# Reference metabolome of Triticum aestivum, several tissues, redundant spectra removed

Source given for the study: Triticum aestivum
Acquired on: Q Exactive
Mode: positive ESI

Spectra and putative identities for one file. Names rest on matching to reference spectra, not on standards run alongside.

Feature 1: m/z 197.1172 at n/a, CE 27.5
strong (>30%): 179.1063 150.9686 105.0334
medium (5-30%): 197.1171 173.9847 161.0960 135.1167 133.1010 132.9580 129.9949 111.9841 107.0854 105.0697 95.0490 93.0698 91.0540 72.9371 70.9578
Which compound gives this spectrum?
Likely formula C11H16O3 ([M+H]+, ion C11H17O3+). Confidence 0.93.
Structure candidates for C11H16O3 [M+H]+, most likely first: Loliolide, CC1(C)CC(O)CC2(C)OC(=O)C=C12 (24%) | not listed (76%)

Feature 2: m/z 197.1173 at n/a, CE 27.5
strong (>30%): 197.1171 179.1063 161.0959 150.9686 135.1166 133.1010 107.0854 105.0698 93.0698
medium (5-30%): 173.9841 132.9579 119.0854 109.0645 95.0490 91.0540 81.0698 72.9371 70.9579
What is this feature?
[M+H]+ of C11H16O3. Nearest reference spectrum Loliolide, CC1(C)CC(O)CC2(C)OC(=O)C=C12; the fit is partial, so an isomer is as likely.

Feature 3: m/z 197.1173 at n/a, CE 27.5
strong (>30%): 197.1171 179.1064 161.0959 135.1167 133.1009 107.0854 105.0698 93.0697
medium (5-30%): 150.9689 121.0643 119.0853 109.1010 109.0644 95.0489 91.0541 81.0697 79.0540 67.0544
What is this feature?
Putatively Loliolide (C11H16O3, [M+H]+): CC1(C)CC(O)CC2(C)OC(=O)C=C12

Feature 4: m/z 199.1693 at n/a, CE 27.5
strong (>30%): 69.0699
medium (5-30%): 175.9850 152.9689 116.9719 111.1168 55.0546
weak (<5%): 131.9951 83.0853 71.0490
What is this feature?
The ion is C12H23O2+. Confidence 1.00.
Structure candidates for C12H24O3 [M+H-H2O]+, most likely first: CC(C)C(=O)OCC(C)(C)C(O)C(C)C (16%) | not listed (84%)

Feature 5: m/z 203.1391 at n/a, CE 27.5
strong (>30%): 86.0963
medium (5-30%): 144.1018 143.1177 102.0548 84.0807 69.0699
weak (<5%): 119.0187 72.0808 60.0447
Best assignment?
Likely formula C9H18N2O3 ([M+H]+, ion C9H19N2O3+). Class: Carboxylic acids and derivatives. Confidence 0.92.
Structure candidates for C9H18N2O3 [M+H]+, most likely first: Ala-Ile, CCC(C)C(NC(=O)C(C)N)C(=O)O (22%) | Ala-Leu, CC(C)CC(NC(=O)C(C)N)C(=O)O (4%) | not listed (74%)

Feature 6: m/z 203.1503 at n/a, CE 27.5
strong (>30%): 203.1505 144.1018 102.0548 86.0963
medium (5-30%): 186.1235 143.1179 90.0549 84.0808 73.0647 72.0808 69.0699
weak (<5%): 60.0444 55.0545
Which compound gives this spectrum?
Likely formula C8H18N4O2 ([M+H]+, ion C8H19N4O2+). Confidence 0.72.
Structure candidates for C8H18N4O2 [M+H]+, most likely first: COCC(=O)NCCCCNC(=N)N (in silico) (16%) | CC(O)C(=O)NCCCCNC(=N)N (in silico) (4%) | not listed (80%)

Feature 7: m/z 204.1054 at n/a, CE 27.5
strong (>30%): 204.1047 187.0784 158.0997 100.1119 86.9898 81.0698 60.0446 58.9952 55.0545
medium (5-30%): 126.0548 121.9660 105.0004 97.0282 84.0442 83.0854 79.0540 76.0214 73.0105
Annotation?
Likely formula C9H17NO2S ([M+H]+, ion C9H18NO2S+). Class: Carboxylic acids and derivatives. Confidence 0.96.
Structure candidates for C9H17NO2S [M+H]+, most likely first: 2-pentyl-1,3-thiazolidine-4-carboxylic acid, CCCCCC1NC(C(=O)O)CS1 (27%) | 2-pentan-2-yl-1,3-thiazolidine-4-carboxylic acid, CCCC(C)C1NC(C(=O)O)CS1 (12%) | CC(C)CCC1NC(C(=O)O)CS1 (in silico) (4%) | CCC(C)CC1NC(C(=O)O)CS1 (in silico) (3%) | not listed (54%)

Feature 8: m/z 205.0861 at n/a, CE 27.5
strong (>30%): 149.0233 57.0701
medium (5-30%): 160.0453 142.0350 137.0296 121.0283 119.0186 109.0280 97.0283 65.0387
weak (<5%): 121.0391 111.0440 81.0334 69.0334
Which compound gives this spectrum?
The ion is C12H13O3+. Class: Benzene and substituted derivatives. Confidence 1.00.

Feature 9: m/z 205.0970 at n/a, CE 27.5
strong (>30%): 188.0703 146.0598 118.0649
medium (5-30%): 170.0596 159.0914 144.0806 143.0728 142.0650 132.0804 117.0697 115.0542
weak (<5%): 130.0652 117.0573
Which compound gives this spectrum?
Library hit: Tryptophan; C11H12N2O2; [M+H]+; NC(Cc1c[nH]c2ccccc12)C(=O)O. Stereochemistry is not determined.

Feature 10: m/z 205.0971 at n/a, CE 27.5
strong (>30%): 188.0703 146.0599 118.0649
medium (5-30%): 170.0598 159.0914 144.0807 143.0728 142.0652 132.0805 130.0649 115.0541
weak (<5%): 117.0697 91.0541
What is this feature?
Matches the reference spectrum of Tryptophan. Formula C11H12N2O2, ion [M+H]+, structure NC(Cc1c[nH]c2ccccc12)C(=O)O.

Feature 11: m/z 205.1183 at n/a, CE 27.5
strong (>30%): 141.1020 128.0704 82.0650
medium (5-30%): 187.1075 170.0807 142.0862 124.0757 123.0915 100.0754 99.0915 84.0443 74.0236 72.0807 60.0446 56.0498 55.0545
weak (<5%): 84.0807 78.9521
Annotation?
Likely formula C8H16N2O4 ([M+H]+, ion C8H17N2O4+). Confidence 0.98.

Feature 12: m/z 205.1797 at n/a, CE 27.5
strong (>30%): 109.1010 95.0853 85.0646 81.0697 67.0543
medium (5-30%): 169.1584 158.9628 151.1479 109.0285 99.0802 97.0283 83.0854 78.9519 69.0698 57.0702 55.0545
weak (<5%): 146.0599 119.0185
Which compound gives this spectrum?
Likely formula C11H24O3 ([M+H]+, ion C11H25O3+). Confidence 0.99.

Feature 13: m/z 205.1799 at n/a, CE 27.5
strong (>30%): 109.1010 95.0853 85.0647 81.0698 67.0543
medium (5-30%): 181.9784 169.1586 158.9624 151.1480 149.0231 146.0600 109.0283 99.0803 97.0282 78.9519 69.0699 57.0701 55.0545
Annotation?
Likely formula C11H24O3 ([M+H]+, ion C11H25O3+). Confidence 0.99.

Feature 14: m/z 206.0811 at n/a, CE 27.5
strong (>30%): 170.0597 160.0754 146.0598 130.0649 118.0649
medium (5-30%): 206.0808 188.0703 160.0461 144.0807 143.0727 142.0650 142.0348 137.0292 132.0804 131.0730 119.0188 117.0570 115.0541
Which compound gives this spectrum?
Putatively Indolelactic acid (C11H11NO3, [M+H]+): c1cccc2c(CC(O)C(=O)O)c[nH]c12

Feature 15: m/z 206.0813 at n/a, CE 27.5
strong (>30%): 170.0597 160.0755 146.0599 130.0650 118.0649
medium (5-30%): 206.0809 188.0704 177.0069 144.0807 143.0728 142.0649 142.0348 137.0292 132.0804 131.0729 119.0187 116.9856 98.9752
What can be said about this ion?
Neutral formula C11H11NO3 ([M+H]+); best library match Indolelactic acid, SMILES O=C(O)C(O)Cc1c[nH]c2ccccc12. (Indoles and derivatives)

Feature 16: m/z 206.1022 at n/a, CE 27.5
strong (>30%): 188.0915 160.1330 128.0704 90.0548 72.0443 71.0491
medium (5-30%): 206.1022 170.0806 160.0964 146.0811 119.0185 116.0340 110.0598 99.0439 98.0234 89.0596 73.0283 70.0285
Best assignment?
Likely formula C8H15NO5 ([M+H]+, ion C8H16NO5+). Class: Carboxylic acids and derivatives. Confidence 0.95.
Structure candidates for C8H15NO5 [M+H]+, most likely first: 3-[(2,3-dihydroxy-3-methylbutanoyl)amino]propanoic acid, CC(C)(O)C(O)C(=O)NCCC(=O)O (12%) | 3-[(2,4-dihydroxy-3-methylbutanoyl)amino]propanoic acid, CC(CO)C(O)C(=O)NCCC(=O)O (5%) | not listed (83%)

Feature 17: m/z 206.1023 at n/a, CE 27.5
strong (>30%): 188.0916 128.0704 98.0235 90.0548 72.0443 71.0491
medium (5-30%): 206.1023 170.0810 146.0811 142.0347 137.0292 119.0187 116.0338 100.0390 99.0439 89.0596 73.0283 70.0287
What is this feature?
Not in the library, but it fragments like pantothenic acid (CC(C)(CO)C(O)C(=O)NCCC(=O)O) offset by -14.0157 = -CH2. Ion C8H16NO5+, neutral C8H15NO5. Treat the relationship as a lead only.

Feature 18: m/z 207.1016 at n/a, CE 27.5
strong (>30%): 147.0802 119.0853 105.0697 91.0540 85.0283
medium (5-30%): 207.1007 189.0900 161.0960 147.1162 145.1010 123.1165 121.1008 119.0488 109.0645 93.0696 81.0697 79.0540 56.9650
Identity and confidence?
The ion is C12H15O3+. Confidence 0.99.

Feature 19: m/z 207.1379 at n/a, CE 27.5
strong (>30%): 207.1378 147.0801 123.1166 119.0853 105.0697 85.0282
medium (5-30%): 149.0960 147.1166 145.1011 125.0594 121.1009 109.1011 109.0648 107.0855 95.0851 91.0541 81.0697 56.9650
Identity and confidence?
The ion is C13H19O2+. Confidence 1.00.

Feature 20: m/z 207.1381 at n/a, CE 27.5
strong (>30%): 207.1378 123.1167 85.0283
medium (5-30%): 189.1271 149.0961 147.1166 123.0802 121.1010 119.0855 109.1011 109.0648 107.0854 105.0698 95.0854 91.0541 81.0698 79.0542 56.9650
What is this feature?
The ion is C13H19O2+. Confidence 0.99.

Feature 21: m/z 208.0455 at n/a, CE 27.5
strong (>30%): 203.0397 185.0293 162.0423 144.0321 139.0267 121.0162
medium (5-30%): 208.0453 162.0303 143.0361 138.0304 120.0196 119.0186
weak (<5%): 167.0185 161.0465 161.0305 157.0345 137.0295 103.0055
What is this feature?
Unassigned.

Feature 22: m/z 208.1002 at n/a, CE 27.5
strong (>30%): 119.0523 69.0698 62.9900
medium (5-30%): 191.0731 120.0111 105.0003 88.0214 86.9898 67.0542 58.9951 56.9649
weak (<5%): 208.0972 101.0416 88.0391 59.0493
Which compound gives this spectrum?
The ion is C8H18NO3S+. Class: Carboxylic acids and derivatives. Confidence 1.00.

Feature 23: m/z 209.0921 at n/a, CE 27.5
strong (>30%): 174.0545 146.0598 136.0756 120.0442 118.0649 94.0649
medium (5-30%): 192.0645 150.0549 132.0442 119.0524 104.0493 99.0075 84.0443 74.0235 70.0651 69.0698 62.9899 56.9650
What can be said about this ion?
Level 2: Kynurenine | C10H12N2O3 | [M+H]+ | O=C(CC(N)C(=O)O)c1ccccc1N

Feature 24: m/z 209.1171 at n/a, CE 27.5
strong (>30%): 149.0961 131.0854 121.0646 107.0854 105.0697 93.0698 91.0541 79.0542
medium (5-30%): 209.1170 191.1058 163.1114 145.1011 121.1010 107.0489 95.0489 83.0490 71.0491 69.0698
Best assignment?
The ion is C12H17O3+. Confidence 1.00.

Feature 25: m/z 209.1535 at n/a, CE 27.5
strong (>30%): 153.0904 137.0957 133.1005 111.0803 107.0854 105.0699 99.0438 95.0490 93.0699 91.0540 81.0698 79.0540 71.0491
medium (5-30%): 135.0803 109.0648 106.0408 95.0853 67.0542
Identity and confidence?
The ion is best explained as C13H21O2+.

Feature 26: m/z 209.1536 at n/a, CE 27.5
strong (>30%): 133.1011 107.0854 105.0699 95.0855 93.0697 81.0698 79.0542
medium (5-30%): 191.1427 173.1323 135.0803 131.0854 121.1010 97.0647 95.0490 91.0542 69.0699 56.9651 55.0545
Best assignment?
Level 4: C13H21O2+.

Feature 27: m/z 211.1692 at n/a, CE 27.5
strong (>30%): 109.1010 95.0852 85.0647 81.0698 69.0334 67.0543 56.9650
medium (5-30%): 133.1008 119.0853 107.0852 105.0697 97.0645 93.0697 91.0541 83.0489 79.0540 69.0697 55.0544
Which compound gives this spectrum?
The ion is C13H23O2+. Confidence 1.00.

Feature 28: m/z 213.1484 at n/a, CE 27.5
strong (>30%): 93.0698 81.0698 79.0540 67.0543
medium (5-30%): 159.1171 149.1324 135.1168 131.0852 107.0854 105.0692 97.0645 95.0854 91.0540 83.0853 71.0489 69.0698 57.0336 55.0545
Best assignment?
The ion is C12H21O3+. Confidence 1.00.

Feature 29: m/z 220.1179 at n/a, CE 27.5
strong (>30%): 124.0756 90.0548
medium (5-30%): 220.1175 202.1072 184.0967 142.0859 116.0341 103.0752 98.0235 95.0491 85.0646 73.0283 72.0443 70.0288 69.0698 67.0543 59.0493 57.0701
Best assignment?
Neutral formula C9H17NO5 ([M+H]+); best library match pantothenic acid, SMILES CC(C)(CO)C(O)C(=O)NCCC(=O)O.
